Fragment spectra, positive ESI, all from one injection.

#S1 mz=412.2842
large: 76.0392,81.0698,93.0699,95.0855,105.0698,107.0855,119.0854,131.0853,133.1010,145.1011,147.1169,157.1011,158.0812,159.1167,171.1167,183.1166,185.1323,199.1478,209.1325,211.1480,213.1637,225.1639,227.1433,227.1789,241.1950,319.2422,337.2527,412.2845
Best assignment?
Ion formula C26H38NO3+; adduct and structure open. Likely class: Steroids and steroid derivatives. May be an in-source fragment. Confidence 0.99. RT 189 s.
Peak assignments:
m/z 412.2845 precursor
m/z 337.2527 C24H33O+ loss of C2H5NO2
m/z 319.2422 C24H31+ loss of C2H7NO3
m/z 241.1950 C18H25+
m/z 227.1789 C17H23+
m/z 227.1433 C16H19O+
m/z 225.1639 C17H21+
m/z 213.1637 C16H21+
m/z 211.1480 C16H19+
m/z 209.1325 C16H17+
m/z 199.1478 C15H19+
m/z 185.1323 C14H17+
m/z 183.1166 C14H15+
m/z 171.1167 C13H15+
m/z 159.1167 C12H15+
m/z 158.0812 C7H12NO3+
m/z 157.1011 C12H13+
m/z 147.1169 C11H15+
m/z 145.1011 C11H13+
m/z 133.1010 C10H13+
m/z 131.0853 C10H11+
m/z 119.0854 C9H11+
m/z 107.0855 C8H11+
m/z 105.0698 C8H9+
m/z 95.0855 C7H11+
m/z 93.0699 C7H9+
m/z 81.0698 C6H9+
m/z 76.0392 C2H6NO2+

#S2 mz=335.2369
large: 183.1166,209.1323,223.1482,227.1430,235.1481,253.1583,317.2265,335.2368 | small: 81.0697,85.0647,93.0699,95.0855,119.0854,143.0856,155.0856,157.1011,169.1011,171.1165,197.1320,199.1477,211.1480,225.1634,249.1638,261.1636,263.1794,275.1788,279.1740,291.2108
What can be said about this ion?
Best ion formula, uncertain: C24H31O+. Confidence 0.85. RT 192 s.
Peak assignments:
m/z 335.2368 precursor
m/z 317.2265 C24H29+ loss of H2O
m/z 291.2108 C22H27+ loss of C2H4O
m/z 279.1740 C20H23O+ loss of C4H8
m/z 275.1788 C21H23+ loss of C3H8O
m/z 263.1794 C20H23+ loss of C4H8O
m/z 261.1636 C20H21+ loss of C4H10O
m/z 253.1583 C18H21O+ loss of C6H10
m/z 249.1638 C19H21+ loss of C5H10O
m/z 235.1481 C18H19+
m/z 227.1430 C16H19O+
m/z 225.1634 C17H21+
m/z 223.1482 C17H19+
m/z 211.1480 C16H19+
m/z 209.1323 C16H17+
m/z 199.1477 C15H19+
m/z 197.1320 C15H17+
m/z 183.1166 C14H15+
m/z 171.1165 C13H15+
m/z 169.1011 C13H13+
m/z 157.1011 C12H13+
m/z 155.0856 C12H11+
m/z 143.0856 C11H11+
m/z 119.0854 C9H11+
m/z 95.0855 C7H11+
m/z 93.0699 C7H9+
m/z 85.0647 C5H9O+
m/z 81.0697 C6H9+

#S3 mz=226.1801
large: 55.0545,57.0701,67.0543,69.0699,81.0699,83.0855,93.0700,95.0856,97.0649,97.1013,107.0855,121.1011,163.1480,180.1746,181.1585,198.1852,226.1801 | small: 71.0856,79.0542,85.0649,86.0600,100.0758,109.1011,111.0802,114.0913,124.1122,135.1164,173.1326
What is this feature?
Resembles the [M+H-H2O]+ spectrum of FA 13:1;O2 (m/z 227.1642); the precursor differs by +HN -O. That gives C13H24NO2+. Likely change: O replaced by NH (such as acid to amide). The link is tentative. RT 188 s.
Peak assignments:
m/z 226.1801 precursor
m/z 181.1585 C12H21O+ loss of CH3NO
m/z 180.1746 C12H22N+ loss of CH2O2
m/z 163.1480 C12H19+ loss of CH5NO2
m/z 135.1164 C10H15+ loss of C3H9NO2
m/z 124.1122 C8H14N+
m/z 114.0913 C6H12NO+
m/z 111.0802 C7H11O+
m/z 109.1011 C8H13+
m/z 107.0855 C8H11+
m/z 100.0758 C5H10NO+
m/z 97.1013 C7H13+
m/z 97.0649 C6H9O+
m/z 95.0856 C7H11+
m/z 93.0700 C7H9+
m/z 85.0649 C5H9O+
m/z 83.0855 C6H11+
m/z 81.0699 C6H9+
m/z 79.0542 C6H7+
m/z 71.0856 C5H11+
m/z 69.0699 C5H9+
m/z 67.0543 C5H7+
m/z 57.0701 C4H9+
m/z 55.0545 C4H7+

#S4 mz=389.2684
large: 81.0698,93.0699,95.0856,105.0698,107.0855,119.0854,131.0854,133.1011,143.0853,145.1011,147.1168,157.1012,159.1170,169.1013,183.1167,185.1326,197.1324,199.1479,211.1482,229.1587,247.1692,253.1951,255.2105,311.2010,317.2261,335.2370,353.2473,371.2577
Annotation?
Ion formula C24H37O4+; adduct and structure open. Likely class: Steroids and steroid derivatives. Confidence 1.00. RT 183 s.
Peak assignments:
m/z 371.2577 C24H35O3+ loss of H2O
m/z 353.2473 C24H33O2+ loss of 2 H2O
m/z 335.2370 C24H31O+ loss of 3 H2O
m/z 317.2261 C24H29+ loss of H8O4
m/z 311.2010 C21H27O2+ loss of C3H10O2
m/z 255.2105 C19H27+
m/z 253.1951 C19H25+
m/z 247.1692 C16H23O2+
m/z 229.1587 C16H21O+
m/z 211.1482 C16H19+
m/z 199.1479 C15H19+
m/z 197.1324 C15H17+
m/z 185.1326 C14H17+
m/z 183.1167 C14H15+
m/z 169.1013 C13H13+
m/z 159.1170 C12H15+
m/z 157.1012 C12H13+
m/z 147.1168 C11H15+
m/z 145.1011 C11H13+
m/z 143.0853 C11H11+
m/z 133.1011 C10H13+
m/z 131.0854 C10H11+
m/z 119.0854 C9H11+
m/z 107.0855 C8H11+
m/z 105.0698 C8H9+
m/z 95.0856 C7H11+
m/z 93.0699 C7H9+
m/z 81.0698 C6H9+

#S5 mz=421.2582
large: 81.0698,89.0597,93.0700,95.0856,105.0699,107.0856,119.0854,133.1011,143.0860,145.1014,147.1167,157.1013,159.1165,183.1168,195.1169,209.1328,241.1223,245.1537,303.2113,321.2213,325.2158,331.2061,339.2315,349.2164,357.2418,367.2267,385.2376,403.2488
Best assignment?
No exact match. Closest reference: 3a-7,12-diketo-cholanic-acid, CC(CCC(=O)O)C1CCC2C3C(=O)CC4CC(O)CCC4(C)C3CC(=O)C12C ([M+H]+ 405.2636), shifted by +15.9949 (+O). That gives C24H36O6 ([M+H]+). Suggests an extra oxygen (hydroxylated or oxidized form). The link is tentative. RT 179 s.
Peak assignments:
m/z 403.2488 C24H35O5+ loss of H2O
m/z 385.2376 C24H33O4+ loss of 2 H2O
m/z 367.2267 C24H31O3+ loss of 3 H2O
m/z 357.2418 C23H33O3+ loss of CH2O2 + H2O
m/z 349.2164 C24H29O2+ loss of H8O4
m/z 339.2315 C23H31O2+ loss of CH6O4
m/z 321.2213 C23H29O+
m/z 245.1537 C16H21O2+
m/z 209.1328 C16H17+
m/z 195.1169 C15H15+
m/z 183.1168 C14H15+
m/z 159.1165 C12H15+
m/z 157.1013 C12H13+
m/z 147.1167 C11H15+
m/z 145.1014 C11H13+
m/z 143.0860 C11H11+
m/z 133.1011 C10H13+
m/z 119.0854 C9H11+
m/z 107.0856 C8H11+
m/z 105.0699 C8H9+
m/z 95.0856 C7H11+
m/z 93.0700 C7H9+

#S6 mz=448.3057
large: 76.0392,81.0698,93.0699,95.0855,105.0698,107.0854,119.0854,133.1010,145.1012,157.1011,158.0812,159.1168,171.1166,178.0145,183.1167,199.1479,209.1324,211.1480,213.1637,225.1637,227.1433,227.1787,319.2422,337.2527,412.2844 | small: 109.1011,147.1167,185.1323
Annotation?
[M+H-H2O]+ of glycocholic acid (C26H43NO6); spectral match. CC(CCC(=O)NCC(=O)O)C1CCC2C3C(O)CC4CC(O)CCC4(C)C3CC(O)C12C A positional isomer or stereoisomer could give the same spectrum. Class: Lipids and lipid-like molecules / Steroids and steroid derivatives. RT 188 s.
Peak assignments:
m/z 412.2844 C26H38NO3+ loss of 2 H2O
m/z 337.2527 C24H33O+
m/z 319.2422 C24H31+
m/z 227.1787 C17H23+
m/z 227.1433 C16H19O+
m/z 225.1637 C17H21+
m/z 213.1637 C16H21+
m/z 211.1480 C16H19+
m/z 209.1324 C16H17+
m/z 199.1479 C15H19+
m/z 185.1323 C14H17+
m/z 183.1167 C14H15+
m/z 171.1166 C13H15+
m/z 159.1168 C12H15+
m/z 158.0812 C7H12NO3+ (*C(C)CCC(=O)NCC(=O)O)
m/z 157.1011 C12H13+
m/z 147.1167 C11H15+
m/z 145.1012 C11H13+
m/z 133.1010 C10H13+
m/z 119.0854 C9H11+
m/z 109.1011 C8H13+
m/z 107.0854 C8H11+
m/z 105.0698 C8H9+
m/z 95.0855 C7H11+
m/z 93.0699 C7H9+
m/z 81.0698 C6H9+
m/z 76.0392 C2H6NO2+

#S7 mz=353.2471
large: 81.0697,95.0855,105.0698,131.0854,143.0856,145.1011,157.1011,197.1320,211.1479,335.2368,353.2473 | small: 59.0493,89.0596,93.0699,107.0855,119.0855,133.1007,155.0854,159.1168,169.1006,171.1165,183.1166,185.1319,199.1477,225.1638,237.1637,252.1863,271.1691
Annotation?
Ion formula C24H33O2+; adduct and structure open. Likely class: Steroids and steroid derivatives. Confidence 0.99. RT 178 s.
Peak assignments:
m/z 353.2473 precursor
m/z 335.2368 C24H31O+ loss of H2O
m/z 271.1691 C18H23O2+ loss of C6H10
m/z 252.1863 C19H24+•
m/z 237.1637 C18H21+
m/z 225.1638 C17H21+
m/z 211.1479 C16H19+
m/z 199.1477 C15H19+
m/z 197.1320 C15H17+
m/z 185.1319 C14H17+
m/z 183.1166 C14H15+
m/z 171.1165 C13H15+
m/z 169.1006 C13H13+
m/z 159.1168 C12H15+
m/z 157.1011 C12H13+
m/z 155.0854 C12H11+
m/z 145.1011 C11H13+
m/z 143.0856 C11H11+
m/z 133.1007 C10H13+
m/z 131.0854 C10H11+
m/z 119.0855 C9H11+
m/z 107.0855 C8H11+
m/z 105.0698 C8H9+
m/z 95.0855 C7H11+
m/z 93.0699 C7H9+
m/z 81.0697 C6H9+
m/z 59.0493 C3H7O+

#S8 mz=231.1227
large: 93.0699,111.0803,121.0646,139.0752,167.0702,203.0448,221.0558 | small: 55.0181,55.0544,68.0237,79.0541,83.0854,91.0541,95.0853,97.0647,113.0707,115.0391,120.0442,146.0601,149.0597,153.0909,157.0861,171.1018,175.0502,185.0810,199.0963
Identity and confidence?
Likely formula C11H18O5 ([M+H]+, ion C11H19O5+). Confidence 0.99. RT 177 s.
Chance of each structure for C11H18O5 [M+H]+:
dimethyl 4-oxononanedioate, COC(=O)CCCCC(=O)CCC(=O)OC, p=0.33
dimethyl (2R,5R)-2,5-dimethyl-4-oxoheptanedioate, COC(=O)CC(C)C(=O)CC(C)C(=O)OC, p=0.05
something else, p=0.62
Peak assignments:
m/z 199.0963 C10H15O4+ loss of CH4O
m/z 185.0810 C9H13O4+ loss of C2H6O
m/z 171.1018 C9H15O3+ loss of C2H4O2
m/z 167.0702 C9H11O3+ loss of C2H8O2
m/z 153.0909 C9H13O2+ loss of C2H6O3
m/z 139.0752 C8H11O2+ loss of C3H8O3
m/z 121.0646 C8H9O+
m/z 111.0803 C7H11O+
m/z 93.0699 C7H9+
m/z 83.0854 C6H11+
m/z 55.0181 C3H3O+

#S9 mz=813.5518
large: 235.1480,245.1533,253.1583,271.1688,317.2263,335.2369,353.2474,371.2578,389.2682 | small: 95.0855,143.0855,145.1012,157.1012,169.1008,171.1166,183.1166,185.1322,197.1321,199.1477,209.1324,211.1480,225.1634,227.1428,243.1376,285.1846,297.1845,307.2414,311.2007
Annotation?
Ion formula C48H77O10+; adduct and structure open. Likely class: Steroids and steroid derivatives. Confidence 1.00. RT 192 s.
Chance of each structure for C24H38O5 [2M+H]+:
3-alpha-7-beta-12-keto, CC(CCC(=O)O)C1CCC2C3C(O)CC4CC(O)CCC4(C)C3CC(=O)C12C, p=0.30
something else, p=0.70
Peak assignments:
m/z 389.2682 C24H37O4+
m/z 371.2578 C24H35O3+
m/z 353.2474 C24H33O2+
m/z 335.2369 C24H31O+
m/z 317.2263 C24H29+
m/z 307.2414 C23H31+
m/z 297.1845 C20H25O2+
m/z 285.1846 C19H25O2+
m/z 271.1688 C18H23O2+
m/z 253.1583 C18H21O+
m/z 245.1533 C16H21O2+
m/z 243.1376 C16H19O2+
m/z 235.1480 C18H19+
m/z 227.1428 C16H19O+
m/z 225.1634 C17H21+
m/z 211.1480 C16H19+
m/z 209.1324 C16H17+
m/z 199.1477 C15H19+
m/z 197.1321 C15H17+
m/z 183.1166 C14H15+
m/z 171.1166 C13H15+
m/z 157.1012 C12H13+
m/z 145.1012 C11H13+
m/z 143.0855 C11H11+
m/z 95.0855 C7H11+

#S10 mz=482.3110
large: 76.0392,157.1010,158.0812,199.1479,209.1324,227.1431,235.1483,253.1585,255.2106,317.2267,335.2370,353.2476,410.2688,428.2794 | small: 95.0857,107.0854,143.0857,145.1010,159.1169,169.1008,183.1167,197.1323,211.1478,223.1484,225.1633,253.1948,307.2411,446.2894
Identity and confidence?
Likely formula C26H43NO7 ([M+H]+, ion C26H44NO7+). Likely class: Steroids and steroid derivatives. Confidence 0.97. RT 179 s.
Peak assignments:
m/z 446.2894 C26H40NO5+ loss of 2 H2O
m/z 428.2794 C26H38NO4+ loss of 3 H2O
m/z 410.2688 C26H36NO3+ loss of H8O4
m/z 353.2476 C24H33O2+
m/z 335.2370 C24H31O+
m/z 317.2267 C24H29+
m/z 307.2411 C23H31+
m/z 255.2106 C19H27+
m/z 253.1948 C19H25+
m/z 253.1585 C18H21O+
m/z 235.1483 C18H19+
m/z 227.1431 C16H19O+
m/z 225.1633 C17H21+
m/z 223.1484 C17H19+
m/z 211.1478 C16H19+
m/z 209.1324 C16H17+
m/z 199.1479 C15H19+
m/z 197.1323 C15H17+
m/z 183.1167 C14H15+
m/z 169.1008 C13H13+
m/z 159.1169 C12H15+
m/z 158.0812 C7H12NO3+
m/z 157.1010 C12H13+
m/z 145.1010 C11H13+
m/z 143.0857 C11H11+
m/z 107.0854 C8H11+
m/z 95.0857 C7H11+
m/z 76.0392 C2H6NO2+

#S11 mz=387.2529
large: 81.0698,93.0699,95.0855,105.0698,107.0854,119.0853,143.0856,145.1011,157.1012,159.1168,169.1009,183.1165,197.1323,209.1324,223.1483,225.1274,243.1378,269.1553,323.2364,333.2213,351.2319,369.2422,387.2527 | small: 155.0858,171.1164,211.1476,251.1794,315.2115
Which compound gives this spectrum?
Ion formula C24H35O4+; adduct and structure open. Likely class: Steroids and steroid derivatives. Confidence 1.00. RT 183 s.
Peak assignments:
m/z 387.2527 precursor
m/z 369.2422 C24H33O3+ loss of H2O
m/z 351.2319 C24H31O2+ loss of 2 H2O
m/z 333.2213 C24H29O+ loss of 3 H2O
m/z 323.2364 C23H31O+ loss of CH2O2 + H2O
m/z 315.2115 C24H27+ loss of H8O4
m/z 251.1794 C19H23+
m/z 243.1378 C16H19O2+
m/z 225.1274 C16H17O+
m/z 223.1483 C17H19+
m/z 211.1476 C16H19+
m/z 209.1324 C16H17+
m/z 197.1323 C15H17+
m/z 183.1165 C14H15+
m/z 171.1164 C13H15+
m/z 169.1009 C13H13+
m/z 159.1168 C12H15+
m/z 157.1012 C12H13+
m/z 155.0858 C12H11+
m/z 145.1011 C11H13+
m/z 143.0856 C11H11+
m/z 119.0853 C9H11+
m/z 107.0854 C8H11+
m/z 105.0698 C8H9+
m/z 95.0855 C7H11+
m/z 93.0699 C7H9+
m/z 81.0698 C6H9+

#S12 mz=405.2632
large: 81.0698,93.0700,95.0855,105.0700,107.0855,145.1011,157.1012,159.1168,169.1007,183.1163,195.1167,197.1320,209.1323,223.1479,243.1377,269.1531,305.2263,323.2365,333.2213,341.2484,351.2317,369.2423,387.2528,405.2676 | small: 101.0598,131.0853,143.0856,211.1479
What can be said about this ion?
Ion formula C24H37O5+; adduct and structure open. Likely class: Steroids and steroid derivatives. Confidence 1.00. RT 182 s.
Peak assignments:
m/z 405.2676 precursor
m/z 387.2528 C24H35O4+ loss of H2O
m/z 369.2423 C24H33O3+ loss of 2 H2O
m/z 351.2317 C24H31O2+ loss of 3 H2O
m/z 341.2484 C23H33O2+ loss of CH2O2 + H2O
m/z 333.2213 C24H29O+ loss of H8O4
m/z 323.2365 C23H31O+ loss of CH6O4
m/z 305.2263 C23H29+
m/z 243.1377 C16H19O2+
m/z 211.1479 C16H19+
m/z 209.1323 C16H17+
m/z 197.1320 C15H17+
m/z 195.1167 C15H15+
m/z 183.1163 C14H15+
m/z 169.1007 C13H13+
m/z 159.1168 C12H15+
m/z 157.1012 C12H13+
m/z 145.1011 C11H13+
m/z 143.0856 C11H11+
m/z 131.0853 C10H11+
m/z 107.0855 C8H11+
m/z 105.0700 C8H9+
m/z 101.0598 C5H9O2+
m/z 95.0855 C7H11+
m/z 93.0700 C7H9+
m/z 81.0698 C6H9+

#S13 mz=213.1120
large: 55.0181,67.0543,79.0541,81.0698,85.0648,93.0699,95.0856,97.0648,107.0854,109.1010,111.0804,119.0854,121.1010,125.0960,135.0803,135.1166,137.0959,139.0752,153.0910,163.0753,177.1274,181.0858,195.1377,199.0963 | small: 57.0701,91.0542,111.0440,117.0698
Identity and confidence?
Ion formula C11H17O4+; adduct and structure open. May be an in-source fragment. Confidence 1.00. RT 184 s.
Peak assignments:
m/z 199.0963 C10H15O4+ loss of CH2
m/z 181.0858 C10H13O3+ loss of CH4O
m/z 163.0753 C10H11O2+ loss of CH6O2
m/z 153.0910 C9H13O2+ loss of C2H4O2
m/z 139.0752 C8H11O2+ loss of C3H6O2
m/z 137.0959 C9H13O+ loss of C2H4O3
m/z 135.1166 C10H15+ loss of CH2O4
m/z 135.0803 C9H11O+ loss of C2H6O3
m/z 125.0960 C8H13O+ loss of C3H4O3
m/z 119.0854 C9H11+ loss of C2H6O4
m/z 117.0698 C9H9+ loss of C2H8O4
m/z 111.0804 C7H11O+
m/z 111.0440 C6H7O2+
m/z 109.1010 C8H13+
m/z 107.0854 C8H11+
m/z 97.0648 C6H9O+
m/z 95.0856 C7H11+
m/z 93.0699 C7H9+
m/z 91.0542 C7H7+
m/z 85.0648 C5H9O+
m/z 81.0698 C6H9+
m/z 79.0541 C6H7+
m/z 67.0543 C5H7+
m/z 57.0701 C4H9+
m/z 55.0181 C3H3O+

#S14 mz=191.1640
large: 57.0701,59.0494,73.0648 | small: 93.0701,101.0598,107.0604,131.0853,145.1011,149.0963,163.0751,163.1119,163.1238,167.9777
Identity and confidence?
Likely formula C10H22O3 ([M+H]+, ion C10H23O3+). Likely class: Organooxygen compounds. Confidence 0.93. RT 179 s.
Chance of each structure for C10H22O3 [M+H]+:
1-(1-butoxypropan-2-yloxy)propan-2-ol, CCCCOCC(C)OCC(C)O, p=0.24
2-(2-butoxypropoxy)propan-1-ol, CCCCOC(C)COC(C)CO, p=0.05
3-(3-butoxypropoxy)propan-1-ol, CCCCOCCCOCCCO (in silico), p=0.03
something else, p=0.68
Peak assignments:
m/z 101.0598 C5H9O2+ loss of C5H14O
m/z 73.0648 C4H9O+
m/z 59.0494 C3H7O+
m/z 57.0701 C4H9+

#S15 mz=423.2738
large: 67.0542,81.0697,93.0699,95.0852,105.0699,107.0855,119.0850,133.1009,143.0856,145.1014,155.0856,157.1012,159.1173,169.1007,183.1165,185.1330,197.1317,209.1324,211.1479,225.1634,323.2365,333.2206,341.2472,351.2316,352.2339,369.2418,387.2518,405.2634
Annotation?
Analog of 3-alpha-7-beta-12-keto (CC(CCC(=O)O)C1CCC2C3C(O)CC4CC(O)CCC4(C)C3CC(=O)C12C); mass difference +15.9949, +O. Ion C24H39O6+, neutral C24H38O6. The link is tentative. RT 185 s.
Peak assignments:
m/z 405.2634 C24H37O5+ loss of H2O
m/z 387.2518 C24H35O4+ loss of 2 H2O
m/z 369.2418 C24H33O3+ loss of 3 H2O
m/z 351.2316 C24H31O2+ loss of H8O4
m/z 341.2472 C23H33O2+ loss of CH6O4
m/z 333.2206 C24H29O+ loss of H10O5
m/z 323.2365 C23H31O+
m/z 225.1634 C17H21+
m/z 211.1479 C16H19+
m/z 209.1324 C16H17+
m/z 197.1317 C15H17+
m/z 185.1330 C14H17+
m/z 183.1165 C14H15+
m/z 169.1007 C13H13+
m/z 159.1173 C12H15+
m/z 157.1012 C12H13+
m/z 145.1014 C11H13+
m/z 143.0856 C11H11+
m/z 133.1009 C10H13+
m/z 119.0850 C9H11+
m/z 107.0855 C8H11+
m/z 105.0699 C8H9+
m/z 95.0852 C7H11+
m/z 93.0699 C7H9+
m/z 81.0697 C6H9+

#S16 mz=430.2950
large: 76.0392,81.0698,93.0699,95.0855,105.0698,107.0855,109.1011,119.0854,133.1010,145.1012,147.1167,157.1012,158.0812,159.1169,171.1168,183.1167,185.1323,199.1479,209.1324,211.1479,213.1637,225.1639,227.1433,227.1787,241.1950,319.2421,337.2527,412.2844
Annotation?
Ion formula C26H40NO4+; adduct and structure open. Likely class: Steroids and steroid derivatives. Confidence 1.00. RT 188 s.
Peak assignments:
m/z 412.2844 C26H38NO3+ loss of H2O
m/z 337.2527 C24H33O+ loss of C2H7NO3
m/z 319.2421 C24H31+
m/z 241.1950 C18H25+
m/z 227.1787 C17H23+
m/z 227.1433 C16H19O+
m/z 225.1639 C17H21+
m/z 213.1637 C16H21+
m/z 211.1479 C16H19+
m/z 209.1324 C16H17+
m/z 199.1479 C15H19+
m/z 185.1323 C14H17+
m/z 183.1167 C14H15+
m/z 171.1168 C13H15+
m/z 159.1169 C12H15+
m/z 158.0812 C7H12NO3+
m/z 157.1012 C12H13+
m/z 147.1167 C11H15+
m/z 145.1012 C11H13+
m/z 133.1010 C10H13+
m/z 119.0854 C9H11+
m/z 109.1011 C8H13+
m/z 107.0855 C8H11+
m/z 105.0698 C8H9+
m/z 95.0855 C7H11+
m/z 93.0699 C7H9+
m/z 81.0698 C6H9+
m/z 76.0392 C2H6NO2+

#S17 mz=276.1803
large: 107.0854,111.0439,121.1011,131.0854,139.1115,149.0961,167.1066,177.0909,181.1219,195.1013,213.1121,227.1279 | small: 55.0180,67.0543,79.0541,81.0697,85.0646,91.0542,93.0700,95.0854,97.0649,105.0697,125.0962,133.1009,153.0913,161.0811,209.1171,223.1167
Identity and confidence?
Likely formula C13H22O5 ([M+NH4]+, ion C13H26NO5+). Confidence 0.97. RT 191 s.
Chance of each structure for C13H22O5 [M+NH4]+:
dimethyl 4-oxoundecanedioate, COC(=O)CCCCCCC(=O)CCC(=O)OC, p=0.43
dimethyl 6-oxoundecanedioate, COC(=O)CCCCC(=O)CCCCC(=O)OC, p=0.09
dimethyl 5-oxoundecanedioate, COC(=O)CCCCCC(=O)CCCC(=O)OC, p=0.06
dimethyl 2-(4-oxobutyl)heptanedioate, COC(=O)CCCCC(CCCC=O)C(=O)OC, p=0.06
something else, p=0.36
Peak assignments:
m/z 227.1279 C12H19O4+ loss of CH7NO
m/z 213.1121 C11H17O4+ loss of C2H9NO
m/z 195.1013 C11H15O3+ loss of C2H11NO2
m/z 181.1219 C11H17O2+ loss of C2H9NO3
m/z 177.0909 C11H13O2+ loss of C2H13NO3
m/z 167.1066 C10H15O2+
m/z 149.0961 C10H13O+
m/z 139.1115 C9H15O+
m/z 131.0854 C10H11+
m/z 111.0439 C6H7O2+
m/z 107.0854 C8H11+
m/z 105.0697 C8H9+
m/z 95.0854 C7H11+
m/z 93.0700 C7H9+
m/z 85.0646 C5H9O+
m/z 81.0697 C6H9+
m/z 79.0541 C6H7+
m/z 67.0543 C5H7+
m/z 55.0180 C3H3O+

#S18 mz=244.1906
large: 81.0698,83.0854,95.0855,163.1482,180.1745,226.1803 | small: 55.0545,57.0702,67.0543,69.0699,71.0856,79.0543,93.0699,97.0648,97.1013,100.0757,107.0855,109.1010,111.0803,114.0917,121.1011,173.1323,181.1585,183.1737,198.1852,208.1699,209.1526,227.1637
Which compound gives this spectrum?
Likely formula C13H25NO3 ([M+H]+, ion C13H26NO3+). Likely class: Fatty Acyls. Confidence 0.98. RT 188 s.
Chance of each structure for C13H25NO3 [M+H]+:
13-amino-13-oxotridecanoic acid, NC(=O)CCCCCCCCCCCC(=O)O (in silico), p=0.21
something else, p=0.79
Peak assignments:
m/z 226.1803 C13H24NO2+ loss of H2O
m/z 209.1526 C13H21O2+ loss of H2O + NH3
m/z 208.1699 C13H22NO+ loss of 2 H2O
m/z 198.1852 C12H24NO+ loss of CH2O2
m/z 183.1737 C12H23O+ loss of CH3NO2
m/z 181.1585 C12H21O+ loss of CH5NO2
m/z 180.1745 C12H22N+ loss of CH2O2 + H2O
m/z 173.1323 C13H17+ loss of H9NO3
m/z 163.1482 C12H19+ loss of CH7NO3
m/z 107.0855 C8H11+
m/z 97.1013 C7H13+
m/z 95.0855 C7H11+
m/z 93.0699 C7H9+
m/z 83.0854 C6H11+
m/z 81.0698 C6H9+
m/z 69.0699 C5H9+
m/z 67.0543 C5H7+
m/z 57.0702 C4H9+
m/z 55.0545 C4H7+

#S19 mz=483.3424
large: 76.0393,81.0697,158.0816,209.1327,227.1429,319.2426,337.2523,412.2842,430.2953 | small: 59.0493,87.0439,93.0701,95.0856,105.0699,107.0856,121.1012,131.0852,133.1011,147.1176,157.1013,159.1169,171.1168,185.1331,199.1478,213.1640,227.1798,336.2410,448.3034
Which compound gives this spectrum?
C26H43NO6, [M+NH4]+: glycocholic acid or an isomer (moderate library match). C1CC2C3C(O)CC4CC(O)CCC4(C)C3CC(O)C2(C)C1C(C)CCC(=O)NCC(=O)O. Compound class: Lipids and lipid-like molecules / Steroids and steroid derivatives. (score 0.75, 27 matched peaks). RT 189 s.
Peak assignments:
m/z 430.2953 C26H40NO4+ loss of 2 H2O + NH3
m/z 412.2842 C26H38NO3+ loss of H9NO3
m/z 337.2523 C24H33O+
m/z 319.2426 C24H31+
m/z 227.1798 C17H23+
m/z 227.1429 C16H19O+
m/z 213.1640 C16H21+
m/z 209.1327 C16H17+
m/z 199.1478 C15H19+
m/z 185.1331 C14H17+
m/z 159.1169 C12H15+
m/z 158.0816 C7H12NO3+
m/z 157.1013 C12H13+
m/z 147.1176 C11H15+
m/z 133.1011 C10H13+
m/z 107.0856 C8H11+
m/z 95.0856 C7H11+
m/z 81.0697 C6H9+
m/z 76.0393 C2H6NO2+

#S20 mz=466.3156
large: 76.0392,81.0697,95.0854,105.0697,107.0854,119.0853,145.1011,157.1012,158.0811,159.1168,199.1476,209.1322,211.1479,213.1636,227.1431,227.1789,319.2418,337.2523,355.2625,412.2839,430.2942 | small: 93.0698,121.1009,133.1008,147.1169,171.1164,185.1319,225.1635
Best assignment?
C26H43NO6, seen as [M+H]+. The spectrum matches glycocholic acid, CC(CCC(=O)NCC(=O)O)C1CCC2C3C(O)CC4CC(O)CCC4(C)C3CC(O)C12C (MSI level 2). Isomers are not excluded. Compound class: Lipids and lipid-like molecules > Steroids and steroid derivatives. RT 186 s.
Peak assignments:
m/z 430.2942 C26H40NO4+ loss of 2 H2O
m/z 412.2839 C26H38NO3+ loss of 3 H2O
m/z 337.2523 C24H33O+
m/z 319.2418 C24H31+
m/z 227.1789 C17H23+
m/z 227.1431 C16H19O+
m/z 225.1635 C17H21+
m/z 213.1636 C16H21+
m/z 211.1479 C16H19+
m/z 209.1322 C16H17+
m/z 199.1476 C15H19+
m/z 185.1319 C14H17+
m/z 171.1164 C13H15+
m/z 159.1168 C12H15+
m/z 158.0811 C7H12NO3+ (*C(C)CCC(=O)NCC(=O)O)
m/z 157.1012 C12H13+
m/z 147.1169 C11H15+
m/z 145.1011 C11H13+
m/z 133.1008 C10H13+
m/z 119.0853 C9H11+
m/z 107.0854 C8H11+
m/z 105.0697 C8H9+
m/z 95.0854 C7H11+
m/z 93.0698 C7H9+
m/z 81.0697 C6H9+
m/z 76.0392 C2H6NO2+

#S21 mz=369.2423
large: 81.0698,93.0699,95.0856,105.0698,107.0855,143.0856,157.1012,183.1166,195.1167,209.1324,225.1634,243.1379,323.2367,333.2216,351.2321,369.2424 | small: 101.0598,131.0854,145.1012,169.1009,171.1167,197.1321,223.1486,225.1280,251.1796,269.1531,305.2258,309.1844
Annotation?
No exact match. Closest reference: 3-alpha-7-beta-12-keto, CC(CCC(=O)O)C1CCC2C3C(O)CC4CC(O)CCC4(C)C3CC(=O)C12C ([M+H-2H2O]+ 371.2581), shifted by -2.0157 (-H2). That gives C24H33O3+. The link is tentative. Co-elutes with S15, which gives this ion as a fragment: possibly formed in the source. RT 183 s.
Peak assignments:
m/z 369.2424 precursor
m/z 351.2321 C24H31O2+ loss of H2O
m/z 333.2216 C24H29O+ loss of 2 H2O
m/z 323.2367 C23H31O+ loss of CH2O2
m/z 305.2258 C23H29+ loss of CH2O2 + H2O
m/z 251.1796 C19H23+
m/z 243.1379 C16H19O2+
m/z 225.1634 C17H21+
m/z 225.1280 C16H17O+
m/z 223.1486 C17H19+
m/z 209.1324 C16H17+
m/z 197.1321 C15H17+
m/z 195.1167 C15H15+
m/z 183.1166 C14H15+
m/z 171.1167 C13H15+
m/z 169.1009 C13H13+
m/z 157.1012 C12H13+
m/z 145.1012 C11H13+
m/z 143.0856 C11H11+
m/z 131.0854 C10H11+
m/z 107.0855 C8H11+
m/z 105.0698 C8H9+
m/z 95.0856 C7H11+
m/z 93.0699 C7H9+

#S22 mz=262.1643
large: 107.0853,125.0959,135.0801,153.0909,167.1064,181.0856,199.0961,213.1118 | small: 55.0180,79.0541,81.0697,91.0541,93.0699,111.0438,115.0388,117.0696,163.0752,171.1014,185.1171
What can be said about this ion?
Likely formula C12H20O5 ([M+NH4]+, ion C12H24NO5+). Confidence 0.99. RT 186 s.
Chance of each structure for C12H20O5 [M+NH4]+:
dimethyl 4-oxodecanedioate, COC(=O)CCCCCC(=O)CCC(=O)OC, p=0.42
dimethyl 5-oxodecanedioate, COC(=O)CCCCC(=O)CCCC(=O)OC, p=0.04
something else, p=0.54
Peak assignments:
m/z 213.1118 C11H17O4+ loss of CH7NO
m/z 199.0961 C10H15O4+ loss of C2H9NO
m/z 185.1171 C10H17O3+ loss of C2H7NO2
m/z 181.0856 C10H13O3+ loss of C2H11NO2
m/z 171.1014 C9H15O3+ loss of C3H9NO2
m/z 167.1064 C10H15O2+ loss of C2H9NO3
m/z 153.0909 C9H13O2+
m/z 135.0801 C9H11O+
m/z 125.0959 C8H13O+
m/z 107.0853 C8H11+
m/z 93.0699 C7H9+
m/z 91.0541 C7H7+
m/z 55.0180 C3H3O+

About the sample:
Source given for the study: community of bacterial strains
Instrument: Q Exactive Plus
Method: Q Exactive Plus, C18, positive mode
Setting: sponge outer cup
Material: bacterial culture ethyl acetate extract
Extract: ethyl acetate
Medium: marine broth
Project: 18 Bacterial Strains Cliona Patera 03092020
Keywords: bacteria, marine, cliona patera
Repository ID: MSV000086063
